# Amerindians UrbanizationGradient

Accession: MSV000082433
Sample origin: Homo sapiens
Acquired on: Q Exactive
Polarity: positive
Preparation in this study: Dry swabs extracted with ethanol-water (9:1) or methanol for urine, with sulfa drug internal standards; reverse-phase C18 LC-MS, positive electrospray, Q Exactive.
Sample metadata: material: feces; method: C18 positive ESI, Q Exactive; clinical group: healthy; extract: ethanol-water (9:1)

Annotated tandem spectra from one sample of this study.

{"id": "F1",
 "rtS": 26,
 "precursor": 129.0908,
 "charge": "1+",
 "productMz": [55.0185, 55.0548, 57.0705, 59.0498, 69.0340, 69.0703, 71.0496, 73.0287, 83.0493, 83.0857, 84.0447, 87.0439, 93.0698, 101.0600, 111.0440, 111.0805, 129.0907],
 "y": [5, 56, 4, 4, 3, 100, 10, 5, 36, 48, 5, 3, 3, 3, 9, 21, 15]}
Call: Likely formula C7H12O2 ([M+H]+, ion C7H13O2+). Estimated probability 0.89.
Annotated peaks: m/z 129.0907 C7H13O2+ precursor | m/z 111.0805 C7H11O+ loss of H2O | m/z 83.0857 C6H11+ loss of CH2O2 | m/z 83.0493 C5H7O+ loss of C2H6O | m/z 73.0287 C3H5O2+ loss of C4H8 | m/z 71.0496 C4H7O+ loss of C3H6O | m/z 69.0703 C5H9+ loss of C2H4O2 | m/z 59.0498 C3H7O+ loss of C4H6O | m/z 55.0548 C4H7+ loss of C3H6O2 | m/z 55.0185 C3H3O+ loss of C4H10O

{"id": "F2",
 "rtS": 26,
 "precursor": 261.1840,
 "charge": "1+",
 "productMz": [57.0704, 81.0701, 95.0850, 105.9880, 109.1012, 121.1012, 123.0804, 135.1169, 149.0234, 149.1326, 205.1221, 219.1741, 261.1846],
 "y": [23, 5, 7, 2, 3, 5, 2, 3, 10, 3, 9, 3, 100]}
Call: Ion formula C17H25O2+; adduct and structure open. Estimated probability 0.99.
Ranked candidates for C17H24O2 [M+H]+: 1-(3,5-ditert-butyl-4-hydroxyphenyl)prop-2-en-1-one, C=CC(=O)c1cc(C(C)(C)C)c(O)c(C(C)(C)C)c1, p=0.08 | 6,8-ditert-butyl-3,4-dihydrochromen-2-one, CC(C)(C)c1cc2c(c(C(C)(C)C)c1)OC(=O)CC2, p=0.03 | CC(=O)c1cc(C(C)(C)C)c(C=O)c(C(C)(C)C)c1 (in silico), p=0.03 | none of these, p=0.86
Annotated peaks: m/z 261.1846 C17H25O2+ precursor | m/z 219.1741 C15H23O+ loss of C2H2O | m/z 205.1221 C13H17O2+ loss of C4H8 | m/z 149.1326 C11H17+ loss of C6H8O2 | m/z 135.1169 C10H15+ loss of C7H10O2 | m/z 109.1012 C8H13+ loss of C9H12O2 | m/z 95.0850 C7H11+ loss of C10H14O2 | m/z 81.0701 C6H9+ loss of C11H16O2 | m/z 57.0704 C4H9+

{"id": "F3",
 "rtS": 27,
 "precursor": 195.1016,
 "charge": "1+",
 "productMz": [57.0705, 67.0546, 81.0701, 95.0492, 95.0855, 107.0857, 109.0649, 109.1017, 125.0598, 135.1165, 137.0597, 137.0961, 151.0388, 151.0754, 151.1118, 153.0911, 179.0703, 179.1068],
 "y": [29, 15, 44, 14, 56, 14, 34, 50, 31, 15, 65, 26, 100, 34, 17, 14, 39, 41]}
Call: Ion formula C11H15O3+; adduct and structure open. Estimated probability 1.00.
Annotated peaks: m/z 179.0703 C10H11O3+ loss of CH4 | m/z 153.0911 C9H13O2+ loss of C2H2O | m/z 151.1118 C10H15O+ loss of CO2 | m/z 151.0754 C9H11O2+ loss of C2H4O | m/z 151.0388 C8H7O3+ loss of C3H8 | m/z 137.0961 C9H13O+ loss of C2H2O2 | m/z 137.0597 C8H9O2+ loss of C3H6O | m/z 125.0598 C7H9O2+ loss of C4H6O | m/z 109.1017 C8H13+ loss of C3H2O3 | m/z 109.0649 C7H9O+ loss of C4H6O2 | m/z 107.0857 C8H11+ loss of C3H4O3 | m/z 95.0855 C7H11+ loss of C4H4O3 | m/z 95.0492 C6H7O+ loss of C5H8O2 | m/z 81.0701 C6H9+ loss of C5H6O3 | m/z 67.0546 C5H7+ loss of C6H8O3 | m/z 57.0705 C4H9+ loss of C7H6O3

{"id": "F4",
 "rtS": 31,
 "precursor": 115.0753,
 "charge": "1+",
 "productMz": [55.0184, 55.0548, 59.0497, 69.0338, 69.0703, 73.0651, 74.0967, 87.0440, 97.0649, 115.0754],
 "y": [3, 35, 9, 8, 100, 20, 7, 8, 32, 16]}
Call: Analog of Mevalolactone (CC1(O)CCOC(=O)C1); mass difference -15.9949, -O. That gives C6H10O2 ([M+H]+). Probably one oxygen fewer (a deoxy form); the site is not known.
Annotated peaks: m/z 115.0754 C6H11O2+ precursor | m/z 97.0649 C6H9O+ loss of H2O | m/z 87.0440 C4H7O2+ loss of C2H4 | m/z 73.0651 C4H9O+ loss of C2H2O | m/z 69.0703 C5H9+ loss of CH2O2 | m/z 69.0338 C4H5O+ loss of C2H6O | m/z 59.0497 C3H7O+ loss of C3H4O | m/z 55.0548 C4H7+ loss of C2H4O2

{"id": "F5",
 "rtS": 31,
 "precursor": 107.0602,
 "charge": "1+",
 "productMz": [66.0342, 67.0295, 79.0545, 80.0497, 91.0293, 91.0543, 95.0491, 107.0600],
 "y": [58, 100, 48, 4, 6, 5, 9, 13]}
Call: Ion formula C6H7N2+; adduct and structure open. Estimated probability 1.00.
Annotated peaks: m/z 107.0600 C6H7N2+ precursor | m/z 91.0293 C5H3N2+ loss of CH4 | m/z 67.0295 C3H3N2+ loss of C3H4 | m/z 66.0342 C4H4N+ loss of C2H3N

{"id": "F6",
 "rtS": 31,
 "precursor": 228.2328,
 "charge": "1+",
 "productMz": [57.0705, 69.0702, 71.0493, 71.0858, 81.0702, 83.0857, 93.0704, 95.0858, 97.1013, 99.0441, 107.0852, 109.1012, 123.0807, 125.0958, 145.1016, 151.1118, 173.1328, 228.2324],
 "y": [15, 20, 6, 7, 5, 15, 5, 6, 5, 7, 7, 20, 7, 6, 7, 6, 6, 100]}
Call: Ion formula C14H30NO+; adduct and structure open. Estimated probability 0.95.
Annotated peaks: m/z 228.2324 C14H30NO+ precursor | m/z 109.1012 C8H13+ loss of C6H17NO | m/z 107.0852 C8H11+ loss of C6H19NO | m/z 97.1013 C7H13+ loss of C7H17NO | m/z 95.0858 C7H11+ loss of C7H19NO | m/z 93.0704 C7H9+ loss of C7H21NO | m/z 83.0857 C6H11+ loss of C8H19NO | m/z 81.0702 C6H9+ loss of C8H21NO | m/z 71.0858 C5H11+ loss of C9H19NO | m/z 71.0493 C4H7O+ loss of C10H23N | m/z 69.0702 C5H9+ loss of C9H21NO | m/z 57.0705 C4H9+ loss of C10H21NO

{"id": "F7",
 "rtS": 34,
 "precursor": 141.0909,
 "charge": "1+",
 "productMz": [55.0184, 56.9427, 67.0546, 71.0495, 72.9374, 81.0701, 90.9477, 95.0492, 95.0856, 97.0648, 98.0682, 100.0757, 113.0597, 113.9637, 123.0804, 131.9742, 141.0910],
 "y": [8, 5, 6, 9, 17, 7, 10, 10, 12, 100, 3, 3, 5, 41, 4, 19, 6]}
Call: Ion formula C8H13O2+; adduct and structure open. Possibly formed in the source. Estimated probability 0.99.
Annotated peaks: m/z 141.0910 C8H13O2+ precursor | m/z 113.0597 C6H9O2+ loss of C2H4 | m/z 97.0648 C6H9O+ loss of C2H4O | m/z 95.0856 C7H11+ loss of CH2O2 | m/z 95.0492 C6H7O+ loss of C2H6O | m/z 81.0701 C6H9+ loss of C2H4O2 | m/z 71.0495 C4H7O+ loss of C4H6O | m/z 67.0546 C5H7+ loss of C3H6O2 | m/z 55.0184 C3H3O+ loss of C5H10O

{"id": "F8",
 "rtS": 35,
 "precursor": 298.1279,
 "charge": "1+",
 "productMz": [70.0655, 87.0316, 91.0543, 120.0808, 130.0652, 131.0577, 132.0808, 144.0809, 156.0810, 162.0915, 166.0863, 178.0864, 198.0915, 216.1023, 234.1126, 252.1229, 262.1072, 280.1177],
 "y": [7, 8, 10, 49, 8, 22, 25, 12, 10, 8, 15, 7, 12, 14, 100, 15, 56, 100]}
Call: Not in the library, but it fragments like a known compound (O=CC(NC(Cc1ccccc1)C(=O)O)C(O)C(O)C(O)CO) offset by -30.0106 = -CH2O. Formula C14H19NO6, [M+H]+. The scaffold is a hypothesis.
Annotated peaks: m/z 280.1177 C14H18NO5+ loss of H2O | m/z 262.1072 C14H16NO4+ loss of 2 H2O | m/z 252.1229 C13H18NO4+ loss of CH2O2 | m/z 234.1126 C13H16NO3+ loss of CH2O2 + H2O | m/z 216.1023 C13H14NO2+ loss of CH6O4 | m/z 198.0915 C13H12NO+ loss of CH8O5 | m/z 178.0864 C10H12NO2+ loss of C4H8O4 | m/z 166.0863 C9H12NO2+ loss of C5H8O4 | m/z 162.0915 C10H12NO+ loss of C4H8O5 | m/z 156.0810 C11H10N+ loss of C3H10O6 | m/z 144.0809 C10H10N+ loss of C4H10O6 | m/z 132.0808 C9H10N+ loss of C5H10O6 | m/z 130.0652 C9H8N+ loss of C5H12O6 | m/z 120.0808 C8H10N+ loss of C6H10O6 | m/z 91.0543 C7H7+

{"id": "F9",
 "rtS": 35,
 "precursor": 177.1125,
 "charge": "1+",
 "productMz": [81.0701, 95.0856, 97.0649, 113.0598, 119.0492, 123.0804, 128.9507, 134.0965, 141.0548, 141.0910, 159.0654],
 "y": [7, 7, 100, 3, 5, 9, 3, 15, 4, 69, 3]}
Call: Likely formula C8H16O4 ([M+H]+, ion C8H17O4+). Estimated probability 0.96.
Ranked candidates for C8H16O4 [M+H]+: CC(O)C1(O)CCC(O)OC1C (in silico), p=0.18 | 2,3-Dihydropyrenophorolic acid, CC(O)CCC(O)CCC(=O)O, p=0.04 | none of these, p=0.78
Annotated peaks: m/z 141.0910 C8H13O2+ loss of 2 H2O | m/z 97.0649 C6H9O+ loss of C2H8O3 | m/z 95.0856 C7H11+ loss of CH6O4 | m/z 81.0701 C6H9+ loss of C2H8O4

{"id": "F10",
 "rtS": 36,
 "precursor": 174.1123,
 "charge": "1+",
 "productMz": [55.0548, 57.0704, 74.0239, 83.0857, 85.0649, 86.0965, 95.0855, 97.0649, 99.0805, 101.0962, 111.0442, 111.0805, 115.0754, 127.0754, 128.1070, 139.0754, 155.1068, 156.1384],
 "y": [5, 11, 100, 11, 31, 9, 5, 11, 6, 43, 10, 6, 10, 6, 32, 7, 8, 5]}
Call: Likely formula C8H15NO3 ([M+H]+, ion C8H16NO3+). Likely class: Carboxylic acids and derivatives. Estimated probability 0.97.
Ranked candidates for C8H15NO3 [M+H]+: 2-amino-4-oxooctanoic acid, CCCCC(=O)CC(N)C(=O)O, p=0.12 | CC(C)CC(=O)CC(N)C(=O)O (in silico), p=0.04 | none of these, p=0.84
Annotated peaks: m/z 139.0754 C8H11O2+ loss of H2O + NH3 | m/z 128.1070 C7H14NO+ loss of CH2O2 | m/z 127.0754 C7H11O2+ loss of CH5NO | m/z 115.0754 C6H11O2+ loss of C2H5NO | m/z 111.0805 C7H11O+ loss of CH5NO2 | m/z 111.0442 C6H7O2+ loss of C2H9NO | m/z 101.0962 C6H13O+ loss of C2H3NO2 | m/z 99.0805 C6H11O+ loss of C2H5NO2 | m/z 97.0649 C6H9O+ loss of C2H7NO2 | m/z 95.0855 C7H11+ loss of CH5NO3 | m/z 86.0965 C5H12N+ loss of C3H4O3 | m/z 85.0649 C5H9O+ loss of C3H7NO2 | m/z 83.0857 C6H11+ loss of C2H5NO3 | m/z 74.0239 C2H4NO2+ loss of C6H12O | m/z 57.0704 C4H9+ loss of C4H7NO3 | m/z 55.0548 C4H7+ loss of C4H9NO3

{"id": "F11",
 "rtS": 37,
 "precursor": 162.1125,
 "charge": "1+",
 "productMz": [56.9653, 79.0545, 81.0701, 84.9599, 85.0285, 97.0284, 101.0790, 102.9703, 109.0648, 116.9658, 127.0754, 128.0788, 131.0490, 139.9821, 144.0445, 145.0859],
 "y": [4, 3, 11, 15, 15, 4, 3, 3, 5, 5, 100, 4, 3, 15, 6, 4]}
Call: Likely formula C7H12O3 ([M+NH4]+, ion C7H16NO3+). Estimated probability 0.93.
Annotated peaks: m/z 127.0754 C7H11O2+ loss of H2O + NH3 | m/z 109.0648 C7H9O+ loss of 2 H2O + NH3 | m/z 85.0285 C4H5O2+ loss of C3H11NO | m/z 81.0701 C6H9+ loss of CH7NO3

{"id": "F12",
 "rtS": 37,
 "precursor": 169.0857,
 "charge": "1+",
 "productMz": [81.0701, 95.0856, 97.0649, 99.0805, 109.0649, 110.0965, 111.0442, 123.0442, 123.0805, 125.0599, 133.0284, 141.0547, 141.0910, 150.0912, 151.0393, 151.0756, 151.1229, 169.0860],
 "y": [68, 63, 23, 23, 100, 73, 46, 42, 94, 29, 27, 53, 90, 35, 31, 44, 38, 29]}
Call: Likely formula C9H12O3 ([M+H]+, ion C9H13O3+). Estimated probability 0.90.
Annotated peaks: m/z 169.0860 C9H13O3+ precursor | m/z 151.0756 C9H11O2+ loss of H2O | m/z 141.0910 C8H13O2+ loss of CO | m/z 141.0547 C7H9O3+ loss of C2H4 | m/z 125.0599 C7H9O2+ loss of C2H4O | m/z 123.0442 C7H7O2+ loss of C2H6O | m/z 111.0442 C6H7O2+ loss of C3H6O | m/z 109.0649 C7H9O+ loss of C2H4O2 | m/z 99.0805 C6H11O+ loss of C3H2O2 | m/z 97.0649 C6H9O+ loss of C3H4O2 | m/z 95.0856 C7H11+ loss of C2H2O3 | m/z 81.0701 C6H9+ loss of C3H4O3

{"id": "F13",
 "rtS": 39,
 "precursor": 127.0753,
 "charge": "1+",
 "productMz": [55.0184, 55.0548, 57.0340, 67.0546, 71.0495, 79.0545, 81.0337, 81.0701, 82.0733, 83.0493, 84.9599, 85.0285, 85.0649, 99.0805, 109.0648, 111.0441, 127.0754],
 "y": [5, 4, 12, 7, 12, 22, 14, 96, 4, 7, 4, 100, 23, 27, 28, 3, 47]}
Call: Ion formula C7H11O2+; adduct and structure open. Estimated probability 1.00.
Annotated peaks: m/z 127.0754 C7H11O2+ precursor | m/z 109.0648 C7H9O+ loss of H2O | m/z 99.0805 C6H11O+ loss of CO | m/z 85.0649 C5H9O+ loss of C2H2O | m/z 85.0285 C4H5O2+ loss of C3H6 | m/z 83.0493 C5H7O+ loss of C2H4O | m/z 81.0701 C6H9+ loss of CH2O2 | m/z 81.0337 C5H5O+ loss of C2H6O | m/z 79.0545 C6H7+ loss of CH4O2 | m/z 71.0495 C4H7O+ loss of C3H4O | m/z 67.0546 C5H7+ loss of C2H4O2 | m/z 57.0340 C3H5O+ loss of C4H6O | m/z 55.0184 C3H3O+ loss of C4H8O

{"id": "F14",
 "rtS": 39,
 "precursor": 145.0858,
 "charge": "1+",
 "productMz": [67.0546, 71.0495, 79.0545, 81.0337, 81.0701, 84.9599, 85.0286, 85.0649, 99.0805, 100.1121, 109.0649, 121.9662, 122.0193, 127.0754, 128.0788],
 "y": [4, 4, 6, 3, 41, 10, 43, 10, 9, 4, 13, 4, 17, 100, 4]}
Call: Likely formula C7H12O3 ([M+H]+, ion C7H13O3+). Estimated probability 0.94.
Ranked candidates for C7H12O3 [M+H]+: 3-(oxolan-2-yl)propanoic acid, O=C(O)CCC1CCCO1, p=0.06 | 5-(2-hydroxypropyl)oxolan-2-one, CC(O)CC1CCC(=O)O1, p=0.04 | none of these, p=0.90
Annotated peaks: m/z 127.0754 C7H11O2+ loss of H2O | m/z 109.0649 C7H9O+ loss of 2 H2O | m/z 99.0805 C6H11O+ loss of CH2O2 | m/z 85.0649 C5H9O+ loss of C2H4O2 | m/z 85.0286 C4H5O2+ loss of C3H8O | m/z 81.0701 C6H9+ loss of CH2O2 + H2O | m/z 79.0545 C6H7+ loss of CH6O3 | m/z 67.0546 C5H7+ loss of C2H6O3

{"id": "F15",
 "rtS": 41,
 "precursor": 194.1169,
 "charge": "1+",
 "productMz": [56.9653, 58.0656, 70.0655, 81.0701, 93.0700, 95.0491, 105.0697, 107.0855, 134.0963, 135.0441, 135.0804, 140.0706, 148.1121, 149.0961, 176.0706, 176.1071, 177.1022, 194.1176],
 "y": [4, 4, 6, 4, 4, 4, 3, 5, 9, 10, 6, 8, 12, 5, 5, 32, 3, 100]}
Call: Ion formula C11H16NO2+; adduct and structure open. Estimated probability 0.99.
Annotated peaks: m/z 194.1176 C11H16NO2+ precursor | m/z 176.1071 C11H14NO+ loss of H2O | m/z 148.1121 C10H14N+ loss of CH2O2 | m/z 140.0706 C7H10NO2+ loss of C4H6 | m/z 135.0441 C8H7O2+ loss of C3H9N | m/z 134.0963 C9H12N+ loss of C2H4O2 | m/z 107.0855 C8H11+ loss of C3H5NO2 | m/z 105.0697 C8H9+ loss of C3H7NO2 | m/z 95.0491 C6H7O+ loss of C5H9NO | m/z 93.0700 C7H9+ loss of C4H7NO2 | m/z 81.0701 C6H9+ loss of C5H7NO2 | m/z 70.0655 C4H8N+ loss of C7H8O2 | m/z 58.0656 C3H8N+ loss of C8H8O2

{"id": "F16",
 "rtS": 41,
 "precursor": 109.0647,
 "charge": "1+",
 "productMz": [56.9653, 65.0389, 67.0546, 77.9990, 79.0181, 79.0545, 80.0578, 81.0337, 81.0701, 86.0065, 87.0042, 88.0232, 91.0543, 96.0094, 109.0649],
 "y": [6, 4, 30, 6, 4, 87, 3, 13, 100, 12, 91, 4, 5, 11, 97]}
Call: Likely formula C7H8O ([M+H]+, ion C7H9O+). Estimated probability 0.95.
Ranked candidates for C7H8O [M+H]+: 2-Allylfuran, C=CCc1ccco1, p=0.06 | 3-prop-2-enylfuran, C=CCc1ccoc1, p=0.04 | none of these, p=0.90
Annotated peaks: m/z 109.0649 C7H9O+ precursor | m/z 91.0543 C7H7+ loss of H2O | m/z 81.0701 C6H9+ loss of CO | m/z 81.0337 C5H5O+ loss of C2H4 | m/z 79.0545 C6H7+ loss of CH2O | m/z 67.0546 C5H7+ loss of C2H2O | m/z 65.0389 C5H5+ loss of C2H4O

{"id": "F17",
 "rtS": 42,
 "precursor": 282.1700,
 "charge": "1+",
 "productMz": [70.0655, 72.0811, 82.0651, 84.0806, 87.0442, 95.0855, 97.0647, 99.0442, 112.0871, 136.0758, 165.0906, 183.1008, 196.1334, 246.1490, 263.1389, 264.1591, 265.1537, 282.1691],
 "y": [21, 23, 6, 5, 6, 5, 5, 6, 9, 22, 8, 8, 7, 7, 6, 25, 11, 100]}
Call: Likely formula C15H23NO4 ([M+H]+, ion C15H24NO4+). Estimated probability 0.79.
Annotated peaks: m/z 282.1691 C15H24NO4+ precursor | m/z 264.1591 C15H22NO3+ loss of H2O | m/z 246.1490 C15H20NO2+ loss of 2 H2O | m/z 196.1334 C11H18NO2+ loss of C4H6O2 | m/z 183.1008 C10H15O3+ loss of C5H9NO | m/z 165.0906 C10H13O2+ loss of C5H11NO2 | m/z 136.0758 C8H10NO+ loss of C7H14O3 | m/z 99.0442 C5H7O2+ loss of C10H17NO2 | m/z 97.0647 C6H9O+ loss of C9H15NO3 | m/z 95.0855 C7H11+ loss of C8H13NO4 | m/z 87.0442 C4H7O2+ loss of C11H17NO2 | m/z 84.0806 C5H10N+ loss of C10H14O4 | m/z 82.0651 C5H8N+ | m/z 72.0811 C4H10N+ | m/z 70.0655 C4H8N+

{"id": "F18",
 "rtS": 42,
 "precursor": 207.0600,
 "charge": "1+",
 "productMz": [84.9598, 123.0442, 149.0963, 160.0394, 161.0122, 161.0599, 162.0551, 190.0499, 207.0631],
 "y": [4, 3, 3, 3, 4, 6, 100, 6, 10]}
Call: Unknown.

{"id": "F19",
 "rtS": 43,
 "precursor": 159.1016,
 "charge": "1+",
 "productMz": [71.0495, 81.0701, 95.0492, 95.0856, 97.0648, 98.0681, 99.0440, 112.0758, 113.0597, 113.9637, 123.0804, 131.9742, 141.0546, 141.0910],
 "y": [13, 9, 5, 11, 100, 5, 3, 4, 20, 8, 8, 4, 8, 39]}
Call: Likely formula C8H14O3 ([M+H]+, ion C8H15O3+). Estimated probability 0.86.
Ranked candidates for C8H14O3 [M+H]+: 7-keto-n-caprylic acid, CC(=O)CCCCCC(=O)O, p=0.10 | 3-(oxan-3-yl)propanoic acid, O=C(O)CCC1CCCOC1, p=0.06 | 2-(2,5-dimethyloxolan-3-yl)acetic acid, CC1CC(CC(=O)O)C(C)O1, p=0.04 | none of these, p=0.80
Annotated peaks: m/z 141.0910 C8H13O2+ loss of H2O | m/z 113.0597 C6H9O2+ loss of C2H6O | m/z 97.0648 C6H9O+ loss of C2H6O2 | m/z 95.0856 C7H11+ loss of CH2O2 + H2O | m/z 95.0492 C6H7O+ loss of C2H8O2 | m/z 81.0701 C6H9+ loss of C2H6O3 | m/z 71.0495 C4H7O+ loss of C4H8O2

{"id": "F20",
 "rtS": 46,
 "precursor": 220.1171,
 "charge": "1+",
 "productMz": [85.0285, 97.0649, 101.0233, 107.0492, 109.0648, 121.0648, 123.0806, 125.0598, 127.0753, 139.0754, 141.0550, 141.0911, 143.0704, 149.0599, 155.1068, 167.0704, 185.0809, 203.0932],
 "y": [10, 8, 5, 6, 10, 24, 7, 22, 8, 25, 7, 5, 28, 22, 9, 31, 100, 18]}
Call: Likely formula C9H14O5 ([M+NH4]+, ion C9H18NO5+). Estimated probability 0.98.
Ranked candidates for C9H14O5 [M+NH4]+: 3-hydroxy-4-(6-oxooxan-2-yl)butanoic acid, O=C(O)CC(O)CC1CCCC(=O)O1, p=0.04 | 4-oxononanedioic acid, O=C(O)CCCCC(=O)CCC(=O)O, p=0.04 | O=C(O)CCC1CCC(CC(=O)O)O1 (in silico), p=0.03 | none of these, p=0.89
Annotated peaks: m/z 185.0809 C9H13O4+ loss of H2O + NH3 | m/z 167.0704 C9H11O3+ loss of 2 H2O + NH3 | m/z 149.0599 C9H9O2+ loss of H9NO3 | m/z 143.0704 C7H11O3+ loss of C2H7NO2 | m/z 141.0911 C8H13O2+ loss of CH5NO3 | m/z 141.0550 C7H9O3+ loss of C2H9NO2 | m/z 139.0754 C8H11O2+ loss of CH7NO3 | m/z 127.0753 C7H11O2+ loss of C2H7NO3 | m/z 125.0598 C7H9O2+ loss of C2H9NO3 | m/z 121.0648 C8H9O+ loss of CH9NO4 | m/z 109.0648 C7H9O+ loss of C2H9NO4 | m/z 107.0492 C7H7O+ loss of C2H11NO4 | m/z 101.0233 C4H5O3+ loss of C5H13NO2 | m/z 97.0649 C6H9O+ loss of C3H9NO4 | m/z 85.0285 C4H5O2+ loss of C5H13NO3
